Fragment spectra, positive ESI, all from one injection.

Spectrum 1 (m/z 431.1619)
139.036 / 11 "C5H8NaO3+";
189.045 / 5;
219.059 / 16;
234.082 / 100;
235.087 / 12;
252.092 / 4;
271.055 / 22 "C13H12NaO5+";
283.053 / 5 "C14H12NaO5+";
313.063 / 4;
431.163 / 70 "C21H28NaO8+ (precursor)"
Assignment: C21H28NaO8+; most likely C21H28O8 as [M+Na]+. No structure assigned. Retention 4.1 min.
Possible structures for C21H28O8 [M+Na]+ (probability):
- 0.46 COc1cc(C(O)C(CO)Oc2c(OC)cc(CCCO)cc2OC)ccc1O
- 0.06 COc1ccc(C(O)C(CO)Oc2c(OC)cc(C(C)O)cc2OC)cc1OC
- 0.48 not listed

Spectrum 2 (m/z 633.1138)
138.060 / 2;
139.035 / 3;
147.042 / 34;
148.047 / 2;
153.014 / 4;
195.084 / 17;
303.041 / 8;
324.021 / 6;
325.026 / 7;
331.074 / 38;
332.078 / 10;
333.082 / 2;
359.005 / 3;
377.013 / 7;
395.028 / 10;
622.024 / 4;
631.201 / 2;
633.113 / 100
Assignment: No confident match or formula. Retention 4.5 min.

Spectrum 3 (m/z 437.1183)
119.047 / 4 "C8H7O+";
123.042 / 69 "C7H7O2+";
124.045 / 2;
139.037 / 100 "C7H7O3+";
140.041 / 8;
147.042 / 39 "C9H7O2+";
148.047 / 5;
151.038 / 11 "C8H7O3+";
152.043 / 3;
153.016 / 2;
163.037 / 2;
273.073 / 6 "C15H13O5+"
Assignment: C24H21O8+; most likely C24H20O8 as [M+H]+. No structure assigned. Likely class: Flavonoids. Retention 4.5 min.
Possible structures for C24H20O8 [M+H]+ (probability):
- 0.20 O=C(C=Cc1ccc(O)cc1)OC1Cc2c(O)cc(O)cc2OC1c1ccc(O)c(O)c1 (in silico)
- 0.80 not listed

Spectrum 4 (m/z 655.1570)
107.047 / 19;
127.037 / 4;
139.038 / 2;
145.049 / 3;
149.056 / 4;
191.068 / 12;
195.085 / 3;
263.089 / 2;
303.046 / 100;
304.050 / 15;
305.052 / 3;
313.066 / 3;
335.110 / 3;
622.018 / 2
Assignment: Not annotated. Retention 4.5 min.

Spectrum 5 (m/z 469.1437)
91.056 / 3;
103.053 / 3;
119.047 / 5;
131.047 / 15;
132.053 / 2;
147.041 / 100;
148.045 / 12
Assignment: Not annotated. Retention 5.0 min.

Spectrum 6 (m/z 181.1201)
79.053 / 16 "C6H7+";
81.069 / 15 "C6H9+";
91.053 / 50 "C7H7+ (loss of C4H10O2)";
93.069 / 52 "C7H9+ (loss of C4H8O2)";
95.048 / 13 "C6H7O+ (loss of C5H10O)";
95.082 / 18;
97.063 / 10 "C6H9O+ (loss of C5H8O)";
105.044 / 22;
105.068 / 42;
106.072 / 9;
107.084 / 94 "C8H11+ (loss of C3H6O2)";
109.063 / 8 "C7H9O+ (loss of C4H8O)";
109.100 / 8 "C8H13+ (loss of C3H4O2)";
111.042 / 6 "C6H7O2+ (loss of C5H10)";
111.077 / 6;
119.057 / 13;
119.083 / 28 "C9H11+ (loss of C2H6O2)";
120.091 / 8;
121.063 / 28 "C8H9O+ (loss of C3H8O)";
121.098 / 53;
123.078 / 9;
125.059 / 6 "C7H9O2+ (loss of C4H8)";
130.077 / 8;
133.074 / 6;
135.076 / 10;
135.114 / 100 "C10H15+ (loss of CH2O2)";
136.120 / 14;
137.129 / 6;
138.063 / 6;
139.073 / 9 "C8H11O2+ (loss of C3H6)";
145.098 / 41;
146.103 / 8;
148.084 / 6;
153.125 / 7;
163.111 / 47 "C11H15O+ (loss of H2O)";
181.120 / 32 "C11H17O2+ (precursor)"
Assignment: C11H17O2+; most likely C11H16O2 as [M+H]+. No structure assigned. Retention 5.2 min.

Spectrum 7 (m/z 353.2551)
144.078 / 6 "C10H10N+";
145.087 / 7;
172.110 / 9 "C12H14N+";
187.133 / 8;
222.090 / 2;
237.111 / 3;
238.119 / 10 "C16H16NO+";
255.145 / 10 "C16H19N2O+ (loss of C7H14)";
268.166 / 15 "C18H22NO+ (loss of C5H11N)";
269.171 / 3;
280.166 / 21 "C19H22NO+ (loss of C4H11N)";
281.168 / 4;
295.178 / 2;
297.193 / 100 "C19H25N2O+ (loss of C4H8)";
298.196 / 19;
299.198 / 2;
353.254 / 20 "C23H33N2O+ (precursor)"
Assignment: Ion formula C23H33N2O+; adduct and structure open. Likely class: Benzene and substituted derivatives. Retention 6.2 min.

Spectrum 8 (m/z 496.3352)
86.095 / 4 "C5H12N+";
104.106 / 19 "C5H14NO+";
124.998 / 5 "C2H6O4P+";
184.071 / 100 "C5H15NO4P+";
185.074 / 4;
258.107 / 4 "C8H21NO6P+";
313.275 / 3;
478.323 / 5;
496.336 / 17 "C24H51NO7P+ (precursor)"
Assignment: [M]+ of LPC 16:0, C24H51NO7P; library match, given at the level the spectrum supports. (lysophosphatidylcholine). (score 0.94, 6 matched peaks). Retention 7.0 min.

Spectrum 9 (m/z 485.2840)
85.100 / 2;
98.981 / 4;
155.008 / 11 "C3H8O5P+";
173.021 / 4;
313.271 / 100 "C19H37O3+";
314.274 / 19;
315.274 / 2
Assignment: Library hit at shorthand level: LPG 16:0 | C22H45O9P | [M+H]+. Belongs to lysophosphatidylglycerol. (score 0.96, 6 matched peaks). Retention 7.1 min.

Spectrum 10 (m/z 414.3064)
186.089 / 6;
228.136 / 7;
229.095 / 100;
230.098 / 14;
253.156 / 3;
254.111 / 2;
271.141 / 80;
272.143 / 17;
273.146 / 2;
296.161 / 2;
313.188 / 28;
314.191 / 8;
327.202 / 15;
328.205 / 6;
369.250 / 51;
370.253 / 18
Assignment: Not annotated. Retention 7.7 min.

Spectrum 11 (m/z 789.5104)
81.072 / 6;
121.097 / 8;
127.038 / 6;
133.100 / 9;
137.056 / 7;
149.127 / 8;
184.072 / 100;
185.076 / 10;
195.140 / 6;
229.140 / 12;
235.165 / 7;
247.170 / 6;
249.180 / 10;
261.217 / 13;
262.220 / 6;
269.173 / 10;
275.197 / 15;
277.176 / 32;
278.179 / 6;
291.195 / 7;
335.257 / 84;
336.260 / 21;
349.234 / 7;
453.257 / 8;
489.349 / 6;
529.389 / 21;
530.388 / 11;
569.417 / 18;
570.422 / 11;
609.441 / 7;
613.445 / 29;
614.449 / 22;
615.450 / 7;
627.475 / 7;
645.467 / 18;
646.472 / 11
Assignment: No confident match or formula. Retention 8.7 min.

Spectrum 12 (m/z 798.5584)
184.072 / 100 "C5H15NO4P+";
185.074 / 6;
780.549 / 14 "C44H79NO8P+ (loss of H2O)";
781.554 / 10;
782.555 / 3
Assignment: [M+H]+ of PC 36:4;O, C44H80NO9P. Retention 9.2 min.

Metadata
Source given for the study: food fermentation metagenome
Instrument: maXis
This injection: food item: Pear & Pomegranate; extract: ethanol; material: plant; method: C18 RP-UHPLC, positive mode, maXis Impact
Study: GFOP - Food - Plate6 chocolate tea egg
